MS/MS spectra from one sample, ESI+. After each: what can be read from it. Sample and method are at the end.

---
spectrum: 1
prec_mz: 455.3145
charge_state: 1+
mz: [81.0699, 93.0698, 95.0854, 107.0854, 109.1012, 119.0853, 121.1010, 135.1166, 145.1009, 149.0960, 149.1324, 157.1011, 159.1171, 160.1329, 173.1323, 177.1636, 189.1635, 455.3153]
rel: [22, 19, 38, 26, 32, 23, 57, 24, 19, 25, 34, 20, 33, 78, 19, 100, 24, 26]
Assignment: Composition C29H43O4+; not identified further. Estimated probability 1.00. Retention time: 4.6 min.
Fragment ions: 81.0699: C6H9+ | 93.0698: C7H9+ | 95.0854: C7H11+ | 107.0854: C8H11+ | 109.1012: C8H13+ | 119.0853: C9H11+ | 121.1010: C9H13+ | 135.1166: C10H15+ | 145.1009: C11H13+ | 149.0960: C10H13O+ | 149.1324: C11H17+ | 157.1011: C12H13+ | 159.1171: C12H15+ | 173.1323: C13H17+ | 177.1636: C13H21+ | 189.1635: C14H21+ | 455.3153: C29H43O4+ (precursor)

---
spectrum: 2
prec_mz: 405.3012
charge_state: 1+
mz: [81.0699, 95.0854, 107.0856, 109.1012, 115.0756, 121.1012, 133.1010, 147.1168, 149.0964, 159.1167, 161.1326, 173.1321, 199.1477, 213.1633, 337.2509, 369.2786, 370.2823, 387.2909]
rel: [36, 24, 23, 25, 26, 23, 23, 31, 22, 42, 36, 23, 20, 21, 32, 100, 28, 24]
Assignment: Composition C25H41O4+; not identified further. Likely class: Steroids and steroid derivatives. Estimated probability 1.00. Retention time: 4.6 min.
Fragment ions: 81.0699: C6H9+ | 95.0854: C7H11+ | 107.0856: C8H11+ | 109.1012: C8H13+ | 115.0756: C6H11O2+ | 121.1012: C9H13+ | 133.1010: C10H13+ | 147.1168: C11H15+ | 149.0964: C10H13O+ | 159.1167: C12H15+ | 161.1326: C12H17+ | 173.1321: C13H17+ | 199.1477: C15H19+ | 213.1633: C16H21+ | 337.2509: C24H33O+ loss of CH8O3 | 369.2786: C25H37O2+ loss of 2 H2O | 387.2909: C25H39O3+ loss of H2O

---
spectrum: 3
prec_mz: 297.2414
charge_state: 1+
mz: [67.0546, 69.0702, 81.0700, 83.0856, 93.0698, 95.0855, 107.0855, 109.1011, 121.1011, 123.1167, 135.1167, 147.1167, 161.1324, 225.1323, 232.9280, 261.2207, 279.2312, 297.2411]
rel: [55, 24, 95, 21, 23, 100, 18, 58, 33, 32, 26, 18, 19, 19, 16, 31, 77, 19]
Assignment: Composition C18H33O3+; not identified further. Estimated probability 1.00. Retention time: 4.7 min.
Fragment ions: 67.0546: C5H7+ | 69.0702: C5H9+ | 81.0700: C6H9+ | 83.0856: C6H11+ | 93.0698: C7H9+ | 95.0855: C7H11+ | 107.0855: C8H11+ | 109.1011: C8H13+ | 121.1011: C9H13+ | 123.1167: C9H15+ | 135.1167: C10H15+ | 147.1167: C11H15+ | 161.1324: C12H17+ | 261.2207: C18H29O+ loss of 2 H2O | 279.2312: C18H31O2+ loss of H2O | 297.2411: C18H33O3+ (precursor)

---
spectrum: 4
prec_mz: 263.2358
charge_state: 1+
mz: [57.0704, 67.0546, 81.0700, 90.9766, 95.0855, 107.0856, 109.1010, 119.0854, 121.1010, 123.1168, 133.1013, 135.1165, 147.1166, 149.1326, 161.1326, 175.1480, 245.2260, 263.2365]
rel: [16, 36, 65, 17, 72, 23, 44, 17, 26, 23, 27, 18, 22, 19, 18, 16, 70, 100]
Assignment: Composition C18H31O+; not identified further. Likely class: Fatty Acyls. Estimated probability 1.00. Retention time: 4.7 min.
Fragment ions: 57.0704: C4H9+ | 67.0546: C5H7+ | 81.0700: C6H9+ | 95.0855: C7H11+ | 107.0856: C8H11+ | 109.1010: C8H13+ | 119.0854: C9H11+ | 121.1010: C9H13+ | 123.1168: C9H15+ | 133.1013: C10H13+ | 135.1165: C10H15+ | 147.1166: C11H15+ | 149.1326: C11H17+ | 161.1326: C12H17+ | 175.1480: C13H19+ loss of C5H12O | 245.2260: C18H29+ loss of H2O | 263.2365: C18H31O+ (precursor)

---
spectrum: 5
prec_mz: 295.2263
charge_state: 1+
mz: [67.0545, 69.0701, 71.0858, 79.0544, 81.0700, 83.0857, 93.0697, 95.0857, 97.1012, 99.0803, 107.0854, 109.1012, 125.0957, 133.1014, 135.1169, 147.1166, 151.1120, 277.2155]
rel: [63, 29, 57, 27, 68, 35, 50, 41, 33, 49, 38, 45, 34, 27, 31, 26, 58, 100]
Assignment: Composition C18H31O3+; not identified further. Estimated probability 1.00. Retention time: 4.7 min.
Fragment ions: 67.0545: C5H7+ | 69.0701: C5H9+ | 71.0858: C5H11+ | 79.0544: C6H7+ | 81.0700: C6H9+ | 83.0857: C6H11+ | 93.0697: C7H9+ | 95.0857: C7H11+ | 97.1012: C7H13+ | 99.0803: C6H11O+ | 107.0854: C8H11+ | 109.1012: C8H13+ | 125.0957: C8H13O+ | 133.1014: C10H13+ | 135.1169: C10H15+ | 147.1166: C11H15+ | 151.1120: C10H15O+ | 277.2155: C18H29O2+ loss of H2O

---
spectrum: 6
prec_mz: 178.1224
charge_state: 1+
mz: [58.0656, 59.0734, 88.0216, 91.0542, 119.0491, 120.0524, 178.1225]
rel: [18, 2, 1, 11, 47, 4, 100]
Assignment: Composition C11H16NO+; not identified further. Likely class: Benzene and substituted derivatives. Estimated probability 1.00. Retention time: 4.7 min.
Chance of each structure for C11H16NO [M]+: (3-formylphenyl)methyl-trimethylazanium, C[N+](C)(C)Cc1cccc(C=O)c1 34% | (2-formylphenyl)methyl-trimethylazanium, C[N+](C)(C)Cc1ccccc1C=O 27% | trimethyl(phenacyl)azanium, C[N+](C)(C)CC(=O)c1ccccc1 16% | (4-formylphenyl)methyl-trimethylazanium, C[N+](C)(C)Cc1ccc(C=O)cc1 4% | something else 19%
Fragment ions: 58.0656: C3H8N+ | 91.0542: C7H7+ loss of C4H9NO | 119.0491: C8H7O+ loss of C3H9N | 178.1225: C11H16NO+ (precursor)

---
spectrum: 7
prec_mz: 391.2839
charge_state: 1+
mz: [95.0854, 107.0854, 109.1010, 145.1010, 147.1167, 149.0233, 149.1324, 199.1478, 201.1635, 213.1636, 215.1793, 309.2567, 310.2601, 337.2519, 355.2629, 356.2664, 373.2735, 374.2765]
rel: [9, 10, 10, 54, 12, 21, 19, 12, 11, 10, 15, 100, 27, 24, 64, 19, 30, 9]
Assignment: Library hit: 12-Ketolithocholic acid; C24H38O4; [M+H]+; C1C(O)CCC2(C)C1CCC1C2CC(=O)C2(C)C(C(C)CCC(=O)O)CCC12. Compound class: Lipids and lipid-like molecules > Steroids and steroid derivatives. Retention time: 4.8 min.
Fragment ions: 95.0854: C7H11+ | 107.0854: C8H11+ | 109.1010: C8H13+ | 145.1010: C11H13+ | 147.1167: C11H15+ | 149.1324: C11H17+ | 199.1478: C15H19+ | 201.1635: C15H21+ | 213.1636: C16H21+ | 215.1793: C16H23+ | 309.2567: C23H33+ loss of CH6O4 | 337.2519: C24H33O+ loss of 3 H2O | 355.2629: C24H35O2+ loss of 2 H2O | 373.2735: C24H37O3+ loss of H2O

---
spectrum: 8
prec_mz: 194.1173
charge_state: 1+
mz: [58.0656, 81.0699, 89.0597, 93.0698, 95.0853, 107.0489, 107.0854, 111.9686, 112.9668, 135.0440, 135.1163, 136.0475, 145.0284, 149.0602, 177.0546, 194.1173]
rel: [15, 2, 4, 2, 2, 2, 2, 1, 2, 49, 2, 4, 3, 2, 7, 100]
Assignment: Composition C11H16NO2+; not identified further. Estimated probability 1.00. Retention time: 4.8 min.
Chance of each structure for C11H16NO2 [M]+: (4-carboxyphenyl)methyl-trimethylazanium, C[N+](C)(C)Cc1ccc(C(=O)O)cc1 15% | something else 85%
Fragment ions: 58.0656: C3H8N+ | 107.0489: C7H7O+ loss of C4H9NO | 135.0440: C8H7O2+ loss of C3H9N | 135.1163: C10H15+ loss of CHNO2 | 194.1173: C11H16NO2+ (precursor)

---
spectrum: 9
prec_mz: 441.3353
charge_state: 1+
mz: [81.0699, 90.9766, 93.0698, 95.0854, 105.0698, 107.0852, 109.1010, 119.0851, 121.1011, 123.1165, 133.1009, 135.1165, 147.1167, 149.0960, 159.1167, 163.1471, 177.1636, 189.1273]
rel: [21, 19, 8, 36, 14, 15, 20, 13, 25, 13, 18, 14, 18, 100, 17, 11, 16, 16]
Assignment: Composition C29H45O3+; not identified further. Estimated probability 1.00. Retention time: 4.8 min.
Chance of each structure: 13'-hydroxy-alpha-tocotrienol, CC(=CCCC(C)=CCCC(C)=CCCC1(C)CCc2c(C)c(O)c(C)c(C)c2O1)CO as [M+H]+ 10% | CC(C)C1=C2C3CCC4C(C)(CCC5C(C)(C)C(O)CCC54C)C3CCC2(C=O)CC1=O as [M+H]+ 6% | CC(=CCCC(C)=CCCC(C)=CCCC(C)(O)CCc1c(C)c(O)c(C)c(C)c1O)CO as [M+H-H2O]+ 4% | CC1C(=O)CCC2C3(C)CCC4CC5CC(C)(C)CCC5(C)CC4(C)C3C(=O)CC12C=O as [M+H]+ 3% | something else 77%
Fragment ions: 81.0699: C6H9+ | 93.0698: C7H9+ | 95.0854: C7H11+ | 105.0698: C8H9+ | 107.0852: C8H11+ | 109.1010: C8H13+ | 119.0851: C9H11+ | 121.1011: C9H13+ | 123.1165: C9H15+ | 133.1009: C10H13+ | 135.1165: C10H15+ | 147.1167: C11H15+ | 149.0960: C10H13O+ | 159.1167: C12H15+ | 163.1471: C12H19+ | 177.1636: C13H21+ | 189.1273: C13H17O+

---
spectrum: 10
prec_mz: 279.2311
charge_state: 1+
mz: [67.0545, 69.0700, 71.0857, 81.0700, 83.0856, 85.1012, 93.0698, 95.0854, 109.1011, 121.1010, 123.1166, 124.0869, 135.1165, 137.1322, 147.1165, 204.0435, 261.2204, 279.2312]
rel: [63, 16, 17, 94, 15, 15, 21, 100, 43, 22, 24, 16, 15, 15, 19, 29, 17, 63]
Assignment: Composition C18H31O2+; not identified further. Likely class: Fatty Acyls. Estimated probability 1.00. Retention time: 4.8 min.
Fragment ions: 67.0545: C5H7+ | 69.0700: C5H9+ | 71.0857: C5H11+ | 81.0700: C6H9+ | 83.0856: C6H11+ | 85.1012: C6H13+ | 93.0698: C7H9+ | 95.0854: C7H11+ | 109.1011: C8H13+ | 121.1010: C9H13+ | 123.1166: C9H15+ | 135.1165: C10H15+ | 137.1322: C10H17+ | 147.1165: C11H15+ | 261.2204: C18H29O+ loss of H2O | 279.2312: C18H31O2+ (precursor)

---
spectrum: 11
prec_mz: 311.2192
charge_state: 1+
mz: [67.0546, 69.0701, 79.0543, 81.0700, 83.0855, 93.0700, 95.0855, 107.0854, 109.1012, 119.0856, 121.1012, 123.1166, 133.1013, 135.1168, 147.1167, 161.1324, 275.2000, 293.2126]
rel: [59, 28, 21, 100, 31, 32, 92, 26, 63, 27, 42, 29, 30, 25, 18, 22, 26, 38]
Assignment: Composition C18H31O4+; not identified further. Estimated probability 1.00. Retention time: 4.9 min.
Fragment ions: 67.0546: C5H7+ | 69.0701: C5H9+ | 79.0543: C6H7+ | 81.0700: C6H9+ | 83.0855: C6H11+ | 93.0700: C7H9+ | 95.0855: C7H11+ | 107.0854: C8H11+ | 109.1012: C8H13+ | 119.0856: C9H11+ | 121.1012: C9H13+ | 123.1166: C9H15+ | 133.1013: C10H13+ | 135.1168: C10H15+ | 147.1167: C11H15+ | 161.1324: C12H17+ | 275.2000: C18H27O2+ loss of 2 H2O | 293.2126: C18H29O3+ loss of H2O

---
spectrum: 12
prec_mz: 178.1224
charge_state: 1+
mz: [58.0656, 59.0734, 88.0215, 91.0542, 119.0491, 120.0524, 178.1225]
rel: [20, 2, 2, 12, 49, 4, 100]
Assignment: Composition C11H16NO+; not identified further. Likely class: Benzene and substituted derivatives. Estimated probability 1.00. Retention time: 4.9 min.
Chance of each structure for C11H16NO [M]+: (3-formylphenyl)methyl-trimethylazanium, C[N+](C)(C)Cc1cccc(C=O)c1 34% | (2-formylphenyl)methyl-trimethylazanium, C[N+](C)(C)Cc1ccccc1C=O 27% | trimethyl(phenacyl)azanium, C[N+](C)(C)CC(=O)c1ccccc1 16% | (4-formylphenyl)methyl-trimethylazanium, C[N+](C)(C)Cc1ccc(C=O)cc1 4% | something else 19%
Fragment ions: 58.0656: C3H8N+ | 91.0542: C7H7+ loss of C4H9NO | 119.0491: C8H7O+ loss of C3H9N | 178.1225: C11H16NO+ (precursor)

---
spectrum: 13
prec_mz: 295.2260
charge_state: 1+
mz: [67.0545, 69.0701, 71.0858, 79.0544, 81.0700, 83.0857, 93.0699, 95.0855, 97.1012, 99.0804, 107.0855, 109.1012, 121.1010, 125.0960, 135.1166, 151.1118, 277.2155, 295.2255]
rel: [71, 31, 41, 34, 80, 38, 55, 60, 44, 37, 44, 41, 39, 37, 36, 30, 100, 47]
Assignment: Composition C18H31O3+; not identified further. Estimated probability 1.00. Retention time: 4.9 min.
Fragment ions: 67.0545: C5H7+ | 69.0701: C5H9+ | 71.0858: C5H11+ | 79.0544: C6H7+ | 81.0700: C6H9+ | 83.0857: C6H11+ | 93.0699: C7H9+ | 95.0855: C7H11+ | 97.1012: C7H13+ | 99.0804: C6H11O+ | 107.0855: C8H11+ | 109.1012: C8H13+ | 121.1010: C9H13+ | 125.0960: C8H13O+ | 135.1166: C10H15+ | 151.1118: C10H15O+ | 277.2155: C18H29O2+ loss of H2O | 295.2255: C18H31O3+ (precursor)

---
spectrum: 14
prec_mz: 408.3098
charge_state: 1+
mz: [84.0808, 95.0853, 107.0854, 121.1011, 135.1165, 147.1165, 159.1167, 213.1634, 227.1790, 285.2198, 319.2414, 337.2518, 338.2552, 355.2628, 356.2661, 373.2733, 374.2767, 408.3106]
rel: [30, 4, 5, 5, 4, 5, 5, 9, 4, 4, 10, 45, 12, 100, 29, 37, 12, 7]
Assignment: Composition C24H42NO4+; not identified further. Likely class: Steroids and steroid derivatives. Estimated probability 1.00. Retention time: 5.0 min.
Fragment ions: 95.0853: C7H11+ | 107.0854: C8H11+ | 121.1011: C9H13+ | 135.1165: C10H15+ | 147.1165: C11H15+ | 159.1167: C12H15+ | 213.1634: C16H21+ | 319.2414: C24H31+ loss of H11NO4 | 337.2518: C24H33O+ loss of H9NO3 | 355.2628: C24H35O2+ loss of 2 H2O + NH3 | 373.2733: C24H37O3+ loss of H2O + NH3 | 408.3106: C24H42NO4+ (precursor)

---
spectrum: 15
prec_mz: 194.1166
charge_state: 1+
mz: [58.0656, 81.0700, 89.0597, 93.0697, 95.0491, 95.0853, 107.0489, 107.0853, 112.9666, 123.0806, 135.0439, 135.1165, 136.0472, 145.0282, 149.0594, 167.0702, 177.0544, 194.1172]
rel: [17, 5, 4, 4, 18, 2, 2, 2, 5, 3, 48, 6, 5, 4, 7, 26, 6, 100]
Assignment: Composition C11H16NO2+; not identified further. Estimated probability 0.97. Retention time: 5.0 min.
Fragment ions: 58.0656: C3H8N+ | 81.0700: C6H9+ | 93.0697: C7H9+ | 95.0491: C6H7O+ loss of C5H9NO | 95.0853: C7H11+ loss of C4H5NO2 | 107.0489: C7H7O+ loss of C4H9NO | 107.0853: C8H11+ loss of C3H5NO2 | 123.0806: C8H11O+ loss of C3H5NO | 135.0439: C8H7O2+ loss of C3H9N | 135.1165: C10H15+ loss of CHNO2 | 149.0594: C9H9O2+ loss of C2H7N | 194.1172: C11H16NO2+ (precursor)

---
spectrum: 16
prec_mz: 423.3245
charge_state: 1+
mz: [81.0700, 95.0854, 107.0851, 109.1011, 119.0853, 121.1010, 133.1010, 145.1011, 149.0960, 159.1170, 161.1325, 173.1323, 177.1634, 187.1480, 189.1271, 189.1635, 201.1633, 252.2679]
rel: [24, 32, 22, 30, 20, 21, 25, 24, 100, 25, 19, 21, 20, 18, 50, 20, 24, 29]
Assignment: Tentative composition C29H43O2+. Estimated probability 0.84. Retention time: 5.1 min.
Fragment ions: 81.0700: C6H9+ | 95.0854: C7H11+ | 107.0851: C8H11+ | 109.1011: C8H13+ | 119.0853: C9H11+ | 121.1010: C9H13+ | 133.1010: C10H13+ | 145.1011: C11H13+ | 149.0960: C10H13O+ | 159.1170: C12H15+ | 161.1325: C12H17+ | 173.1323: C13H17+ | 177.1634: C13H21+ | 187.1480: C14H19+ | 189.1271: C13H17O+ | 189.1635: C14H21+ | 201.1633: C15H21+

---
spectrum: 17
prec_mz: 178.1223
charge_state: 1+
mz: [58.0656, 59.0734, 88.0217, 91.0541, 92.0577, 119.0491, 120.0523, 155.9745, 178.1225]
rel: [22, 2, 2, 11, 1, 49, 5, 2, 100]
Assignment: Composition C11H16NO+; not identified further. Likely class: Benzene and substituted derivatives. Estimated probability 1.00. Retention time: 5.1 min.
Chance of each structure for C11H16NO [M]+: (3-formylphenyl)methyl-trimethylazanium, C[N+](C)(C)Cc1cccc(C=O)c1 34% | (2-formylphenyl)methyl-trimethylazanium, C[N+](C)(C)Cc1ccccc1C=O 27% | trimethyl(phenacyl)azanium, C[N+](C)(C)CC(=O)c1ccccc1 16% | (4-formylphenyl)methyl-trimethylazanium, C[N+](C)(C)Cc1ccc(C=O)cc1 4% | something else 19%
Fragment ions: 58.0656: C3H8N+ | 91.0541: C7H7+ loss of C4H9NO | 119.0491: C8H7O+ loss of C3H9N | 178.1225: C11H16NO+ (precursor)

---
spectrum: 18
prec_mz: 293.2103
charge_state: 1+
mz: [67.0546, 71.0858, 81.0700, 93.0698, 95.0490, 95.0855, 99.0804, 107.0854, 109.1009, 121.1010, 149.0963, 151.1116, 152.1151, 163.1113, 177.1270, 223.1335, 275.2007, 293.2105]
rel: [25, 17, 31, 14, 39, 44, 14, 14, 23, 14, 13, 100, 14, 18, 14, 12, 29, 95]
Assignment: Composition C18H29O3+; not identified further. Estimated probability 1.00. Retention time: 5.1 min.
Fragment ions: 67.0546: C5H7+ | 71.0858: C5H11+ | 81.0700: C6H9+ | 93.0698: C7H9+ | 95.0490: C6H7O+ | 95.0855: C7H11+ | 99.0804: C6H11O+ | 107.0854: C8H11+ | 109.1009: C8H13+ | 121.1010: C9H13+ | 149.0963: C10H13O+ | 151.1116: C10H15O+ | 163.1113: C11H15O+ | 177.1270: C12H17O+ | 223.1335: C13H19O3+ loss of C5H10 | 275.2007: C18H27O2+ loss of H2O | 293.2105: C18H29O3+ (precursor)

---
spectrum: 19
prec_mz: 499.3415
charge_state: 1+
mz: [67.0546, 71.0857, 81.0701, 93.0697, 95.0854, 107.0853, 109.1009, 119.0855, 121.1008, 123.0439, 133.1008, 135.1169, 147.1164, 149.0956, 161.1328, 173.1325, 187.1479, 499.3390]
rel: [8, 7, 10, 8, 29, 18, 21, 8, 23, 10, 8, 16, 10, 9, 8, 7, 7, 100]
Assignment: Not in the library, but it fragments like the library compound (CC(=CCCC(C)C1CCC2(C)C3=CCC4C(C)(C)C(=O)CCC4(C)C3CCC12C)C(=O)O) offset by +43.9898 = +CO2. (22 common, 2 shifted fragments) That gives C31H46O5 ([M+H]+). The formula is firmer than the structure. Retention time: 5.1 min.
Fragment ions: 67.0546: C5H7+ | 81.0701: C6H9+ | 93.0697: C7H9+ | 95.0854: C7H11+ | 107.0853: C8H11+ | 109.1009: C8H13+ | 119.0855: C9H11+ | 121.1008: C9H13+ | 123.0439: C7H7O2+ | 133.1008: C10H13+ | 135.1169: C10H15+ | 147.1164: C11H15+ | 149.0956: C10H13O+ | 161.1328: C12H17+ | 173.1325: C13H17+ | 187.1479: C14H19+ | 499.3390: C31H47O5+ (precursor)

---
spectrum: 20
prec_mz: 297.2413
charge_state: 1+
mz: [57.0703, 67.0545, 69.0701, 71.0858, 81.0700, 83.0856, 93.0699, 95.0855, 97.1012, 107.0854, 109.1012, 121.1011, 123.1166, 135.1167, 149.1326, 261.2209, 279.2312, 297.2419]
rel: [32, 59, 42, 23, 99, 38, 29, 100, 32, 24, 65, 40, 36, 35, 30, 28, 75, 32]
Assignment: Composition C18H33O3+; not identified further. Estimated probability 1.00. Retention time: 5.2 min.
Fragment ions: 57.0703: C4H9+ | 67.0545: C5H7+ | 69.0701: C5H9+ | 71.0858: C5H11+ | 81.0700: C6H9+ | 83.0856: C6H11+ | 93.0699: C7H9+ | 95.0855: C7H11+ | 97.1012: C7H13+ | 107.0854: C8H11+ | 109.1012: C8H13+ | 121.1011: C9H13+ | 123.1166: C9H15+ | 135.1167: C10H15+ | 149.1326: C11H17+ | 261.2209: C18H29O+ loss of 2 H2O | 279.2312: C18H31O2+ loss of H2O | 297.2419: C18H33O3+ (precursor)

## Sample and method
Organism: Mus musculus
Acquired on: Q Exactive
Study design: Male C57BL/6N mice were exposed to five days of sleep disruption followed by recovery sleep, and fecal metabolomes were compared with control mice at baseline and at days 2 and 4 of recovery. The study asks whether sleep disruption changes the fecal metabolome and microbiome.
Method: C18 UHPLC, Q Exactive, positive mode
Material: feces
Strain: C57BL/6N
Data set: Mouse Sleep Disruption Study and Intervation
Tags: Sleep Disruption
